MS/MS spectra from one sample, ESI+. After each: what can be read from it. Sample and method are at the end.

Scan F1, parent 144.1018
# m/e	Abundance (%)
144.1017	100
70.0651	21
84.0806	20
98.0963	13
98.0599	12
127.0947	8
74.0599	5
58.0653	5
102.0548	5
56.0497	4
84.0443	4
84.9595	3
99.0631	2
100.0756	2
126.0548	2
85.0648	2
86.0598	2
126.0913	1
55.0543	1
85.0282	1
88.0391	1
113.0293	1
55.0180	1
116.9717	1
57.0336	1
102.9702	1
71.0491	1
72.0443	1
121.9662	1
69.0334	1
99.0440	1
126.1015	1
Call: Ion formula C7H14NO2+; adduct and structure open. Eluted at 1.1 min.
Fragment ions: 55.0543: C4H7+ (C3H7NO2 lost) | 56.0497: C3H6N+ (C4H8O2 lost) | 58.0653: C3H8N+ (C4H6O2 lost) | 70.0651: C4H8N+ (C3H6O2 lost) | 74.0599: C3H8NO+ (C4H6O lost) | 84.0443: C4H6NO+ (C3H8O lost) | 84.0806: C5H10N+ (C2H4O2 lost) | 85.0282: C4H5O2+ (C3H9N lost) | 85.0648: C5H9O+ (C2H5NO lost) | 86.0598: C4H8NO+ (C3H6O lost) | 88.0391: C3H6NO2+ (C4H8 lost) | 98.0599: C5H8NO+ (C2H6O lost) | 98.0963: C6H12N+ (CH2O2 lost) | 100.0756: C5H10NO+ (C2H4O lost) | 102.0548: C4H8NO2+ (C3H6 lost) | 126.0913: C7H12NO+ (H2O lost) | 144.1017: C7H14NO2+ precursor

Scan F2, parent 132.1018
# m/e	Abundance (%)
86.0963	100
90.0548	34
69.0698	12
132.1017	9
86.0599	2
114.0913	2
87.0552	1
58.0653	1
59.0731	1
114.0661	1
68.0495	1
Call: Likely formula C6H13NO2 ([M+H]+, ion C6H14NO2+). Class: Carboxylic acids and derivatives. Eluted at 1.1 min.
Fragment ions: 69.0698: C5H9+ (CH5NO2 lost) | 86.0963: C5H12N+ (CH2O2 lost) | 90.0548: C3H8NO2+ (C3H6 lost) | 132.1017: C6H14NO2+ precursor
Chance of each structure for C6H13NO2 [M+H]+: Leucine, CC(C)CC(N)C(=O)O (0.42) | Isoleucine, CCC(C)C(N)C(=O)O (0.06) | not listed (0.52)

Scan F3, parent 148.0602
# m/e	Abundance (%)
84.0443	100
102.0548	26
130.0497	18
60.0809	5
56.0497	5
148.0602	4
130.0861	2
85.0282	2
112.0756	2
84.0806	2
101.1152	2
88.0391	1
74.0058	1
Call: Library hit: glutamic acid; C5H9NO4; [M+H]+; NC(CCC(=O)O)C(=O)O. Class: Organic acids and derivatives > Carboxylic acids and derivatives. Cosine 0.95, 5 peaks. Eluted at 1.1 min.
Fragment ions: 56.0497: C3H6N+ (C2H4O4 lost) | 84.0443: C4H6NO+ (CH2O2 + H2O lost) | 85.0282: C4H5O2+ (CH5NO2 lost) | 102.0548: C4H8NO2+ (CH2O2 lost) | 130.0497: C5H8NO3+ (H2O lost) | 148.0602: C5H10NO4+ precursor

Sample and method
Species: Mus musculus
Acquired on: Q Exactive
Sample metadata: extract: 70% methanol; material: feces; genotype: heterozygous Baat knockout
Data set: BAAT knockout mouse metabolome
Repository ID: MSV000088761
